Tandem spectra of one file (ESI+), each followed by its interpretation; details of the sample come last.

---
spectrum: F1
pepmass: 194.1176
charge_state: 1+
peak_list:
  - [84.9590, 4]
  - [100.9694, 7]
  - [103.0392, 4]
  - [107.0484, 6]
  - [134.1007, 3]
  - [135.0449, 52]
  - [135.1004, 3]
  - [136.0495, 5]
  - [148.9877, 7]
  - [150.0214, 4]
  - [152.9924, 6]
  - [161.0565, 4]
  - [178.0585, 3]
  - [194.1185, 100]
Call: Composition C11H16NO2+; not identified further. Estimated probability 0.95. It comes off at 2.5 min.
Annotated peaks: 194.1185 C11H16NO2+ precursor | 135.0449 C8H7O2+ (loss of C3H9N) | 107.0484 C7H7O+ (loss of C4H9NO)

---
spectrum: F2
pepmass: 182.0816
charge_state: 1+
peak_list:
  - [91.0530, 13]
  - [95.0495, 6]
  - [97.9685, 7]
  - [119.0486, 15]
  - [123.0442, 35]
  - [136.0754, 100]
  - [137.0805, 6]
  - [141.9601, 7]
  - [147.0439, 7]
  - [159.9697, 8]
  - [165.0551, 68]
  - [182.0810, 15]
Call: Composition C9H12NO3+; not identified further. Likely class: Carboxylic acids and derivatives. Estimated probability 1.00. It comes off at 0.5 min.
Annotated peaks: 182.0810 C9H12NO3+ precursor | 165.0551 C9H9O3+ (loss of NH3) | 147.0439 C9H7O2+ (loss of H2O + NH3) | 136.0754 C8H10NO+ (loss of CH2O2) | 123.0442 C7H7O2+ (loss of C2H5NO) | 119.0486 C8H7O+ (loss of CH5NO2) | 95.0495 C6H7O+ (loss of C3H5NO2)

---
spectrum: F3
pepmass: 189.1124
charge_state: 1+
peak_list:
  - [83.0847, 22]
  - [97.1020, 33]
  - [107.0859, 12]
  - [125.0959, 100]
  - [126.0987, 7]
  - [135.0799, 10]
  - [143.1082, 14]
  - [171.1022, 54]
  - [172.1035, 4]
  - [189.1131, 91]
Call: Putatively Azelaic acid (C9H16O4, [M+H]+): C(CCCCCCC(=O)O)C(=O)O Regioisomers cannot be ruled out by MS2. (Lipids and lipid-like molecules > Fatty Acyls). It comes off at 3.0 min.
Annotated peaks: 189.1131 C9H17O4+ precursor | 171.1022 C9H15O3+ (loss of H2O) | 135.0799 C9H11O+ (loss of 3 H2O) | 125.0959 C8H13O+ (loss of CH2O2 + H2O) | 107.0859 C8H11+ (loss of CH6O4) | 97.1020 C7H13+ (loss of C2H4O4) | 83.0847 C6H11+

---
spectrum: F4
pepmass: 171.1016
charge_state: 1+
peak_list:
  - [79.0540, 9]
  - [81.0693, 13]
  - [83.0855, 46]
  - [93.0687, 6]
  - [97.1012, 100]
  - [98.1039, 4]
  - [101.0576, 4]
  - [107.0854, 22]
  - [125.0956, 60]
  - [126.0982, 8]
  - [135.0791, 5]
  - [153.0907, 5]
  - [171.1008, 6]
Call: Composition C9H15O3+; not identified further. Estimated probability 1.00. It comes off at 3.0 min.
Annotated peaks: 171.1008 C9H15O3+ precursor | 153.0907 C9H13O2+ (loss of H2O) | 125.0956 C8H13O+ (loss of CH2O2) | 107.0854 C8H11+ (loss of CH2O2 + H2O) | 97.1012 C7H13+ (loss of C2H2O3) | 83.0855 C6H11+ (loss of C3H4O3) | 81.0693 C6H9+ (loss of C3H6O3) | 79.0540 C6H7+ (loss of C3H8O3)

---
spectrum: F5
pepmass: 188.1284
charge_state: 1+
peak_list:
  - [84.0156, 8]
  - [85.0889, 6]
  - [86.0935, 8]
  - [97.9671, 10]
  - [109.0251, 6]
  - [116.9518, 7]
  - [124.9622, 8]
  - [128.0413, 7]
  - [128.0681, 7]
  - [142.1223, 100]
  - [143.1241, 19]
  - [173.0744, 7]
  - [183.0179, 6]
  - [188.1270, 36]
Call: C9H18NO3+; most likely C9H17NO3 as [M+H]+. No structure assigned. Likely class: Carboxylic acids and derivatives. Estimated probability 0.98. It comes off at 0.7 min.
Annotated peaks: 188.1270 C9H18NO3+ precursor | 142.1223 C8H16NO+ (loss of CH2O2)

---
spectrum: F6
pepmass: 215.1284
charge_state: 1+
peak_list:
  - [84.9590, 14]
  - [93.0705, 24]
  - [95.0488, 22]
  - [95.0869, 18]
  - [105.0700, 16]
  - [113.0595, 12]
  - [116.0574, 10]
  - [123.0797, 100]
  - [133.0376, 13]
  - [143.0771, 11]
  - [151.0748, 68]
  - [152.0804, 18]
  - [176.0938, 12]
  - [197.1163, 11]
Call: Composition C11H19O4+; not identified further. Estimated probability 0.95. It comes off at 3.3 min.
Annotated peaks: 197.1163 C11H17O3+ (loss of H2O) | 151.0748 C9H11O2+ (loss of C2H8O2) | 123.0797 C8H11O+ (loss of C3H8O3) | 113.0595 C6H9O2+ | 105.0700 C8H9+ | 95.0488 C6H7O+ | 93.0705 C7H9+

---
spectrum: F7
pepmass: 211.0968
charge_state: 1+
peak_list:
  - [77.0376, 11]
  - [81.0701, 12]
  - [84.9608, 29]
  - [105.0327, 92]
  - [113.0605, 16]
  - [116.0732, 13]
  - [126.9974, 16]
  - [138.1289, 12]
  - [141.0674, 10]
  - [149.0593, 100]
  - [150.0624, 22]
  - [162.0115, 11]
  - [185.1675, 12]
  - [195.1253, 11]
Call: C11H15O4+; most likely C11H14O4 as [M+H]+. No structure assigned. Likely class: Benzene and substituted derivatives. Estimated probability 0.91. It comes off at 0.7 min.
Candidates for C11H14O4 [M+H]+, with the chance of each: 2-(2-Hydroxyethoxy)ethyl benzoate, O=C(OCCOCCO)c1ccccc1 0.43 | 2-(methoxymethoxy)ethyl benzoate, COCOCCOC(=O)c1ccccc1 0.30 | other 0.27
Annotated peaks: 149.0593 C9H9O2+ (loss of C2H6O2) | 113.0605 C6H9O2+ (loss of C5H6O2) | 105.0327 C7H5O+ | 81.0701 C6H9+ | 77.0376 C6H5+

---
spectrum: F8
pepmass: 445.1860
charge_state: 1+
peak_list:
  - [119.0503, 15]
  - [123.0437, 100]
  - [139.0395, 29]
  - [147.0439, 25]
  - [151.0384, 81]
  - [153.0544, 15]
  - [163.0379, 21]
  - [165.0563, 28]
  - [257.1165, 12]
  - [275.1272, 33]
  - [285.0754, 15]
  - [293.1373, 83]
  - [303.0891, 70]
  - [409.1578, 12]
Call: Composition C24H29O8+; not identified further. Estimated probability 0.97. It comes off at 2.9 min.
Annotated peaks: 293.1373 C16H21O5+ | 285.0754 C16H13O5+ | 275.1272 C16H19O4+ | 257.1165 C16H17O3+ | 153.0544 C8H9O3+ | 151.0384 C8H7O3+ | 147.0439 C9H7O2+ | 139.0395 C7H7O3+ | 123.0437 C7H7O2+

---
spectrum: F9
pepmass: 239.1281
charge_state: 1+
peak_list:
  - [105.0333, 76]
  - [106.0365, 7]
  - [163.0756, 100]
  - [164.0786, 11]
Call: C13H19O4+; most likely C13H18O4 as [M+H]+. No structure assigned. Likely class: Benzene and substituted derivatives. Estimated probability 1.00. It comes off at 3.5 min.
Candidates for C13H18O4 [M+H]+, with the chance of each: 1-(2-hydroxypropoxy)propan-2-yl benzoate, CC(O)COCC(C)OC(=O)c1ccccc1 0.30 | 3-(3-hydroxypropoxy)propyl benzoate, O=C(OCCCOCCCO)c1ccccc1 0.12 | 2-(2-hydroxypropoxy)propyl benzoate, CC(O)COC(C)COC(=O)c1ccccc1 0.06 | 1-(1-hydroxypropan-2-yloxy)propan-2-yl benzoate, CC(CO)OCC(C)OC(=O)c1ccccc1 0.06 | 2-(1-hydroxypropan-2-yloxy)propyl benzoate, CC(CO)OC(C)COC(=O)c1ccccc1 0.03 | other 0.43
Annotated peaks: 163.0756 C10H11O2+ (loss of C3H8O2) | 105.0333 C7H5O+

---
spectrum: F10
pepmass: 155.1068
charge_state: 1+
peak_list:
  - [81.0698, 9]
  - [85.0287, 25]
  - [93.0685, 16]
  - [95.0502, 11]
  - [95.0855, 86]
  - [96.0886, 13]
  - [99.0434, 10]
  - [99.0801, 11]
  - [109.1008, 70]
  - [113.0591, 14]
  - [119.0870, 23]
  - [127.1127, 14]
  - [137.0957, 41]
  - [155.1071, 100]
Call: C9H15O2+; most likely C9H14O2 as [M+H]+. No structure assigned. Estimated probability 0.91. It comes off at 3.2 min.
Candidates for C9H14O2 [M+H]+, with the chance of each: 5-pent-1-enyloxolan-2-one, CCCC=CC1CCC(=O)O1 0.14 | 5-(3-methylbut-1-enyl)oxolan-2-one, CC(C)C=CC1CCC(=O)O1 0.04 | other 0.82
Annotated peaks: 155.1071 C9H15O2+ precursor | 137.0957 C9H13O+ (loss of H2O) | 113.0591 C6H9O2+ (loss of C3H6) | 109.1008 C8H13+ (loss of CH2O2) | 99.0801 C6H11O+ (loss of C3H4O) | 99.0434 C5H7O2+ (loss of C4H8) | 95.0855 C7H11+ (loss of C2H4O2) | 85.0287 C4H5O2+ (loss of C5H10) | 81.0698 C6H9+ (loss of C3H6O2)

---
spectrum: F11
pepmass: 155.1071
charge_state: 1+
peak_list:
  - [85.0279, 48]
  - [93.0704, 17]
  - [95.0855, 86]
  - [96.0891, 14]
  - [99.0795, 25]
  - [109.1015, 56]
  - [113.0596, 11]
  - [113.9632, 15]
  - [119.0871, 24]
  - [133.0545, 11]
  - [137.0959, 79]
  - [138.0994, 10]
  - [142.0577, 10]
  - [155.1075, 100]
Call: C9H15O2+; most likely C9H14O2 as [M+H]+. No structure assigned. Estimated probability 0.90. It comes off at 3.3 min.
Candidates for C9H14O2 [M+H]+, with the chance of each: 5-pent-1-enyloxolan-2-one, CCCC=CC1CCC(=O)O1 0.14 | 5-(3-methylbut-1-enyl)oxolan-2-one, CC(C)C=CC1CCC(=O)O1 0.04 | other 0.82
Annotated peaks: 155.1075 C9H15O2+ precursor | 137.0959 C9H13O+ (loss of H2O) | 113.0596 C6H9O2+ (loss of C3H6) | 109.1015 C8H13+ (loss of CH2O2) | 99.0795 C6H11O+ (loss of C3H4O) | 95.0855 C7H11+ (loss of C2H4O2) | 93.0704 C7H9+ (loss of C2H6O2) | 85.0279 C4H5O2+ (loss of C5H10)

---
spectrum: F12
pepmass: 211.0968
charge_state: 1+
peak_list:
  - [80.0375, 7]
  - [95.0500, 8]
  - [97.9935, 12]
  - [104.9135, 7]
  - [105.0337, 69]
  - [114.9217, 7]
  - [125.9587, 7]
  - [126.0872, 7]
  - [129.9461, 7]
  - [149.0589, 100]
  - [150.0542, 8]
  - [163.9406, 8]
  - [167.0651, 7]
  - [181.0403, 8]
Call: C11H15O4+; most likely C11H14O4 as [M+H]+. No structure assigned. Likely class: Benzene and substituted derivatives. Estimated probability 0.98. It comes off at 1.7 min.
Candidates for C11H14O4 [M+H]+, with the chance of each: 2-(2-Hydroxyethoxy)ethyl benzoate, O=C(OCCOCCO)c1ccccc1 0.44 | 2-(methoxymethoxy)ethyl benzoate, COCOCCOC(=O)c1ccccc1 0.27 | 2-(1-hydroxyethoxy)ethyl benzoate, CC(O)OCCOC(=O)c1ccccc1 0.04 | other 0.25
Annotated peaks: 149.0589 C9H9O2+ (loss of C2H6O2) | 105.0337 C7H5O+ | 95.0500 C6H7O+

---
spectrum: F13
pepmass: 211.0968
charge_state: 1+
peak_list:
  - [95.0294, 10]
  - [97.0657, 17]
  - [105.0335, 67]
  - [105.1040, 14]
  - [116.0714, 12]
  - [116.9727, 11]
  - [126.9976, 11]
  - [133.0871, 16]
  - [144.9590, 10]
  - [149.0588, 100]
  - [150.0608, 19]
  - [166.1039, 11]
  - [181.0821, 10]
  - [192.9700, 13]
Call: Composition C11H15O4+; not identified further. Estimated probability 0.97. It comes off at 0.8 min.
Candidates for C11H14O4 [M+H]+, with the chance of each: 2-(2-Hydroxyethoxy)ethyl benzoate, O=C(OCCOCCO)c1ccccc1 0.15 | other 0.85
Annotated peaks: 149.0588 C9H9O2+ (loss of C2H6O2) | 105.0335 C7H5O+ | 97.0657 C6H9O+

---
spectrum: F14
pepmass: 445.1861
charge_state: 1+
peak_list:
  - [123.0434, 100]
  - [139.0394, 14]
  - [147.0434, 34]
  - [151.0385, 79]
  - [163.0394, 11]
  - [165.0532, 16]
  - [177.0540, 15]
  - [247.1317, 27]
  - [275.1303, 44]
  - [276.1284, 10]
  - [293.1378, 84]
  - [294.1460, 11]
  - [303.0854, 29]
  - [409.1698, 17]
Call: Composition C24H29O8+; not identified further. Estimated probability 0.97. It comes off at 2.8 min.
Annotated peaks: 303.0854 C16H15O6+ | 294.1460 C16H22O5+• | 293.1378 C16H21O5+ | 177.0540 C10H9O3+ | 163.0394 C9H7O3+ | 151.0385 C8H7O3+ | 147.0434 C9H7O2+ | 139.0394 C7H7O3+ | 123.0434 C7H7O2+

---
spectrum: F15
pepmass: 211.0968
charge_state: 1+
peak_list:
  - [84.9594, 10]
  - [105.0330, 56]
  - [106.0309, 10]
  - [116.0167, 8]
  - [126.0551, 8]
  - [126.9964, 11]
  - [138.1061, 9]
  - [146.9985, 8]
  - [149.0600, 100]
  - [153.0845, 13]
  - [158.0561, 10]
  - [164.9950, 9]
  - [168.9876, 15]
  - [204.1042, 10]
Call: Composition C11H15O4+; not identified further. Estimated probability 0.98. It comes off at 0.6 min.
Candidates for C11H14O4 [M+H]+, with the chance of each: 2-(2-Hydroxyethoxy)ethyl benzoate, O=C(OCCOCCO)c1ccccc1 0.15 | other 0.85
Annotated peaks: 149.0600 C9H9O2+ (loss of C2H6O2) | 105.0330 C7H5O+

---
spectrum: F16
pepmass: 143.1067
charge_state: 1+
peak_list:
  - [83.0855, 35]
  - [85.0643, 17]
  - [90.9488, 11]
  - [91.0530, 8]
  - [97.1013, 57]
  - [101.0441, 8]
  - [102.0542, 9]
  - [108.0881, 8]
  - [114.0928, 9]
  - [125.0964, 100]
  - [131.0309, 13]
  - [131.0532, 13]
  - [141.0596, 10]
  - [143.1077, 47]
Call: Composition C8H15O2+; not identified further. Estimated probability 1.00. It comes off at 2.9 min.
Candidates for C8H14O2 [M+H]+, with the chance of each: CCCC1CCCC(=O)O1 0.25 | Cyclohexylacetic acid, O=C(O)CC1CCCCC1 0.12 | gamma-Octanolactone, CCCCC1CCC(=O)O1 0.09 | other 0.54
Annotated peaks: 143.1077 C8H15O2+ precursor | 125.0964 C8H13O+ (loss of H2O) | 97.1013 C7H13+ (loss of CH2O2) | 85.0643 C5H9O+ (loss of C3H6O) | 83.0855 C6H11+ (loss of C2H4O2)

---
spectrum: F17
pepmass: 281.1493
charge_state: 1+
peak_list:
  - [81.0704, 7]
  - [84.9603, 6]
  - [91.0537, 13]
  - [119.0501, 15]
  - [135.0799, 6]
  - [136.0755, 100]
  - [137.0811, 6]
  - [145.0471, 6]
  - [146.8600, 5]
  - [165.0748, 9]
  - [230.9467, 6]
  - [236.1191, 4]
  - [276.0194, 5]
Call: C14H21N2O4+; most likely C14H20N2O4 as [M+H]+. No structure assigned. Likely class: Carboxylic acids and derivatives. Estimated probability 0.94. It comes off at 2.4 min.
Annotated peaks: 136.0755 C8H10NO+ | 135.0799 C9H11O+ | 119.0501 C8H7O+ | 91.0537 C7H7+ | 81.0704 C6H9+

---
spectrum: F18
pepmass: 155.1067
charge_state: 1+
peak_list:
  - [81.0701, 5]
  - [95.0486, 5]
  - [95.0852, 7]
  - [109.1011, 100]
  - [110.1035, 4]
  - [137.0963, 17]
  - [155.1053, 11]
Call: C9H15O2+; most likely C9H14O2 as [M+H]+. No structure assigned. Estimated probability 0.98. It comes off at 3.8 min.
Candidates for C9H14O2 [M+H]+, with the chance of each: 2-nonen-4-olide, CCCCCC1C=CC(=O)O1 0.43 | 2-butan-2-yl-2,3-dihydropyran-6-one, CCC(C)C1CC=CC(=O)O1 0.05 | 2-butyl-3-methyl-2H-furan-5-one, CCCCC1OC(=O)C=C1C 0.03 | other 0.49
Annotated peaks: 155.1053 C9H15O2+ precursor | 137.0963 C9H13O+ (loss of H2O) | 109.1011 C8H13+ (loss of CH2O2) | 95.0852 C7H11+ (loss of C2H4O2) | 95.0486 C6H7O+ (loss of C3H8O) | 81.0701 C6H9+ (loss of C3H6O2)

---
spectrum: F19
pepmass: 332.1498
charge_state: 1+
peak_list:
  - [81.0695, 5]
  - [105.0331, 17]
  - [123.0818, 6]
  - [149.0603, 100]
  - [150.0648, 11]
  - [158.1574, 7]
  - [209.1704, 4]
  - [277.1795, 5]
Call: Composition C18H22NO5+; not identified further. Estimated probability 0.96. It comes off at 3.3 min.
Annotated peaks: 149.0603 C9H9O2+ | 105.0331 C7H5O+ | 81.0695 C6H9+

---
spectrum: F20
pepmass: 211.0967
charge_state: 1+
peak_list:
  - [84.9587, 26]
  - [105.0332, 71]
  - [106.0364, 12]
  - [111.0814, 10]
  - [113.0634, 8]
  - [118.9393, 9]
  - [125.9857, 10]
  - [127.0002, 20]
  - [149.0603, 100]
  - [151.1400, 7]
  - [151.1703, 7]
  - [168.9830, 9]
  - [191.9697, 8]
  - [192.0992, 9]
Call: C11H15O4+; most likely C11H14O4 as [M+H]+. No structure assigned. Likely class: Benzene and substituted derivatives. Estimated probability 0.96. It comes off at 1.6 min.
Candidates for C11H14O4 [M+H]+, with the chance of each: 2-(2-Hydroxyethoxy)ethyl benzoate, O=C(OCCOCCO)c1ccccc1 0.44 | 2-(methoxymethoxy)ethyl benzoate, COCOCCOC(=O)c1ccccc1 0.05 | other 0.51
Annotated peaks: 149.0603 C9H9O2+ (loss of C2H6O2) | 105.0332 C7H5O+

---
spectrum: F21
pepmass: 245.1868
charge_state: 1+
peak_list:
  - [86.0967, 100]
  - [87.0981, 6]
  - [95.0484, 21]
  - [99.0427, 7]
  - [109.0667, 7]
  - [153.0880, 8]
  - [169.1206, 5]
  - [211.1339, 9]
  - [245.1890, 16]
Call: C12H25N2O3+; most likely C12H24N2O3 as [M+H]+. No structure assigned. Likely class: Carboxylic acids and derivatives. Estimated probability 0.90. It comes off at 2.7 min.
Candidates for C12H24N2O3 [M+H]+, with the chance of each: Leucylleucine, CC(C)CC(N)C(=O)NC(CC(C)C)C(=O)O 0.08 | H-Leu-Ile-OH, CCC(C)C(NC(=O)C(N)CC(C)C)C(=O)O 0.04 | other 0.88
Annotated peaks: 95.0484 C6H7O+ | 86.0967 C5H12N+

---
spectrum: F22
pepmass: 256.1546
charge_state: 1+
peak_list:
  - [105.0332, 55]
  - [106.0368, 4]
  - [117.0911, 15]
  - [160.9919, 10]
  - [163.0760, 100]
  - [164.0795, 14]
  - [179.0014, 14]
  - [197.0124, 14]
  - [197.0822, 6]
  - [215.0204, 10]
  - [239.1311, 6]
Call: C13H22NO4+; most likely C13H18O4 as [M+NH4]+. No structure assigned. Likely class: Benzene and substituted derivatives. Estimated probability 0.99. It comes off at 3.6 min.
Candidates for C13H18O4 [M+NH4]+, with the chance of each: 1-(2-hydroxypropoxy)propan-2-yl benzoate, CC(O)COCC(C)OC(=O)c1ccccc1 0.28 | 1-(1-hydroxypropan-2-yloxy)propan-2-yl benzoate, CC(CO)OCC(C)OC(=O)c1ccccc1 0.09 | 2-(2-hydroxypropoxy)propyl benzoate, CC(O)COC(C)COC(=O)c1ccccc1 0.07 | 2-(1-hydroxypropan-2-yloxy)propyl benzoate, CC(CO)OC(C)COC(=O)c1ccccc1 0.03 | other 0.53
Annotated peaks: 163.0760 C10H11O2+ (loss of C3H11NO2) | 117.0911 C6H13O2+ | 105.0332 C7H5O+

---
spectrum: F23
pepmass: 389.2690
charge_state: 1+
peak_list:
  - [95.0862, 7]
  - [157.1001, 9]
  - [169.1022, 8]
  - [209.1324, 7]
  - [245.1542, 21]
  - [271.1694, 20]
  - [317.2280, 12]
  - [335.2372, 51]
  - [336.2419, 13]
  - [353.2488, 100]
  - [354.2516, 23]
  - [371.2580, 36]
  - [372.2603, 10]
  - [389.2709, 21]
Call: Composition C24H37O4+; not identified further. Likely class: Steroids and steroid derivatives. Estimated probability 1.00. It comes off at 3.6 min.
Annotated peaks: 389.2709 C24H37O4+ precursor | 371.2580 C24H35O3+ (loss of H2O) | 353.2488 C24H33O2+ (loss of 2 H2O) | 335.2372 C24H31O+ (loss of 3 H2O) | 271.1694 C18H23O2+ | 245.1542 C16H21O2+ | 209.1324 C16H17+ | 95.0862 C7H11+

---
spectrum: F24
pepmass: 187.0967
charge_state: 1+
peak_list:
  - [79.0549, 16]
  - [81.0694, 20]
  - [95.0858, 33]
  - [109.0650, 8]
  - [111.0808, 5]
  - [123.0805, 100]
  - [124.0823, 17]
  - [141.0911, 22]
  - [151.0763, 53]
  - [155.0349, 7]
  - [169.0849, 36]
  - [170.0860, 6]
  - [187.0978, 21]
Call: C9H15O4+; most likely C9H14O4 as [M+H]+. No structure assigned. Estimated probability 0.95. It comes off at 2.8 min.
Candidates for C9H14O4 [M+H]+, with the chance of each: 3-(7-oxooxepan-2-yl)propanoic acid, O=C(O)CCC1CCCCC(=O)O1 0.06 | other 0.94
Annotated peaks: 187.0978 C9H15O4+ precursor | 169.0849 C9H13O3+ (loss of H2O) | 151.0763 C9H11O2+ (loss of 2 H2O) | 141.0911 C8H13O2+ (loss of CH2O2) | 123.0805 C8H11O+ (loss of CH2O2 + H2O) | 111.0808 C7H11O+ (loss of C2H4O3) | 109.0650 C7H9O+ (loss of C2H6O3) | 95.0858 C7H11+ (loss of C2H4O4) | 81.0694 C6H9+ | 79.0549 C6H7+

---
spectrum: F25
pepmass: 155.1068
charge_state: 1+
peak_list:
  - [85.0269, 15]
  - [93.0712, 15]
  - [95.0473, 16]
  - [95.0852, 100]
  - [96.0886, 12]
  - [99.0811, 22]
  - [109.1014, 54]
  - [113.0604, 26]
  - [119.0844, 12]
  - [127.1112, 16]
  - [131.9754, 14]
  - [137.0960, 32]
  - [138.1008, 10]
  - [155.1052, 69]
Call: C9H15O2+; most likely C9H14O2 as [M+H]+. No structure assigned. Likely class: Lactones. Estimated probability 0.92. It comes off at 3.2 min.
Candidates for C9H14O2 [M+H]+, with the chance of each: 5-pent-1-enyloxolan-2-one, CCCC=CC1CCC(=O)O1 0.15 | 5-(3-methylbut-1-enyl)oxolan-2-one, CC(C)C=CC1CCC(=O)O1 0.03 | other 0.82
Annotated peaks: 155.1052 C9H15O2+ precursor | 137.0960 C9H13O+ (loss of H2O) | 127.1112 C8H15O+ (loss of CO) | 113.0604 C6H9O2+ (loss of C3H6) | 109.1014 C8H13+ (loss of CH2O2) | 99.0811 C6H11O+ (loss of C3H4O) | 95.0852 C7H11+ (loss of C2H4O2)

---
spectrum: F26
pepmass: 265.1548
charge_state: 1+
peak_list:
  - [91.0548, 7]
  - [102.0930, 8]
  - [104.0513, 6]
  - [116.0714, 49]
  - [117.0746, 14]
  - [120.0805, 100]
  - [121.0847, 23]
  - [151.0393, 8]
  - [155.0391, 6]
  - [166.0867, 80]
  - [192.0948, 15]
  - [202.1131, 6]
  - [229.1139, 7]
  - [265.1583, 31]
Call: C14H21N2O3+; most likely C14H20N2O3 as [M+H]+. No structure assigned. Likely class: Carboxylic acids and derivatives. Estimated probability 0.95. It comes off at 2.7 min.
Candidates for C14H20N2O3 [M+H]+, with the chance of each: 2-(5-aminopentanoylamino)-3-phenylpropanoic acid, NCCCCC(=O)NC(Cc1ccccc1)C(=O)O 0.21 | 2-(4-aminopentanoylamino)-3-phenylpropanoic acid, CC(N)CCC(=O)NC(Cc1ccccc1)C(=O)O 0.03 | Phenamide, CC(C)(N)CC(=O)NC(Cc1ccccc1)C(=O)O 0.03 | other 0.73
Annotated peaks: 166.0867 C9H12NO2+ (loss of C5H9NO) | 151.0393 C8H7O3+ | 120.0805 C8H10N+ | 116.0714 C5H10NO2+ | 91.0548 C7H7+

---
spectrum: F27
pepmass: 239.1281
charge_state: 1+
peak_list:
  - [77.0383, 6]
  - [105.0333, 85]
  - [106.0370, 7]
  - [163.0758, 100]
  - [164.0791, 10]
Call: C13H19O4+; most likely C13H18O4 as [M+H]+. No structure assigned. Likely class: Benzene and substituted derivatives. Estimated probability 1.00. It comes off at 3.5 min.
Candidates for C13H18O4 [M+H]+, with the chance of each: 1-(2-hydroxypropoxy)propan-2-yl benzoate, CC(O)COCC(C)OC(=O)c1ccccc1 0.30 | 3-(3-hydroxypropoxy)propyl benzoate, O=C(OCCCOCCCO)c1ccccc1 0.12 | 2-(2-hydroxypropoxy)propyl benzoate, CC(O)COC(C)COC(=O)c1ccccc1 0.06 | 1-(1-hydroxypropan-2-yloxy)propan-2-yl benzoate, CC(CO)OCC(C)OC(=O)c1ccccc1 0.06 | 2-(1-hydroxypropan-2-yloxy)propyl benzoate, CC(CO)OC(C)COC(=O)c1ccccc1 0.03 | other 0.43
Annotated peaks: 163.0758 C10H11O2+ (loss of C3H8O2) | 105.0333 C7H5O+ | 77.0383 C6H5+

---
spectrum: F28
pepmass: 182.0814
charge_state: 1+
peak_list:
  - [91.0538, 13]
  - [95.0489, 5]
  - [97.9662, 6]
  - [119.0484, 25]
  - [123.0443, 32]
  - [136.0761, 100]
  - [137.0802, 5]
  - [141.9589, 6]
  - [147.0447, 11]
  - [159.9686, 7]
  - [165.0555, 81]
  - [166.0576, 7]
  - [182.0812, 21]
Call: Putatively Tyrosine (C9H11NO3, [M+H]+): NC(Cc1ccc(O)cc1)C(=O)O. Class: Organic acids and derivatives / Carboxylic acids and derivatives. It comes off at 0.6 min.
Annotated peaks: 182.0812 C9H12NO3+ precursor | 165.0555 C9H9O3+ (loss of NH3) | 147.0447 C9H7O2+ (loss of H2O + NH3) | 136.0761 C8H10NO+ (loss of CH2O2) | 123.0443 C7H7O2+ (loss of C2H5NO) | 119.0484 C8H7O+ (loss of CH5NO2) | 95.0489 C6H7O+ (loss of C3H5NO2) | 91.0538 C7H7+ (loss of C2H5NO3)

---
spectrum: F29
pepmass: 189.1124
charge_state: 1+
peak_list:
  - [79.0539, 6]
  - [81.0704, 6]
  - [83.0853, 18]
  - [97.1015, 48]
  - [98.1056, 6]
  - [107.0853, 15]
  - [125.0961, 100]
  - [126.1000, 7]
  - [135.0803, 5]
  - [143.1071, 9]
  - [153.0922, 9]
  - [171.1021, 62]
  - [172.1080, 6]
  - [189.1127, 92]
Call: Putatively Azelaic acid (C9H16O4, [M+H]+): O=C(O)CCCCCCCC(=O)O Lipid shorthand: FA 9:1;O2. No standard was run, so an isomer is possible. Compound class: Lipids and lipid-like molecules / Fatty Acyls. It comes off at 3.0 min.
Annotated peaks: 189.1127 C9H17O4+ precursor | 171.1021 C9H15O3+ (loss of H2O) | 143.1071 C8H15O2+ (loss of CH2O2) | 135.0803 C9H11O+ (loss of 3 H2O) | 125.0961 C8H13O+ (loss of CH2O2 + H2O) | 107.0853 C8H11+ (loss of CH6O4) | 97.1015 C7H13+ (loss of C2H4O4) | 83.0853 C6H11+

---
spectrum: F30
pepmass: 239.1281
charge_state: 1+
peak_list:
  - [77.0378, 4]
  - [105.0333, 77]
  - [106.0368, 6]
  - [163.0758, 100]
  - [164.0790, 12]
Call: C13H19O4+; most likely C13H18O4 as [M+H]+. No structure assigned. Likely class: Benzene and substituted derivatives. Estimated probability 1.00. It comes off at 3.5 min.
Candidates for C13H18O4 [M+H]+, with the chance of each: 1-(2-hydroxypropoxy)propan-2-yl benzoate, CC(O)COCC(C)OC(=O)c1ccccc1 0.30 | 3-(3-hydroxypropoxy)propyl benzoate, O=C(OCCCOCCCO)c1ccccc1 0.12 | 2-(2-hydroxypropoxy)propyl benzoate, CC(O)COC(C)COC(=O)c1ccccc1 0.06 | 1-(1-hydroxypropan-2-yloxy)propan-2-yl benzoate, CC(CO)OCC(C)OC(=O)c1ccccc1 0.06 | 2-(1-hydroxypropan-2-yloxy)propyl benzoate, CC(CO)OC(C)COC(=O)c1ccccc1 0.03 | other 0.43
Annotated peaks: 163.0758 C10H11O2+ (loss of C3H8O2) | 105.0333 C7H5O+ | 77.0378 C6H5+

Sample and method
Organism or sample type: Homo sapiens
MS platform: maXis
This injection: treatment: antibiotic use within <1 month; material: stool; clinical group: vaginal birth; extract: 90% EtOH
Study: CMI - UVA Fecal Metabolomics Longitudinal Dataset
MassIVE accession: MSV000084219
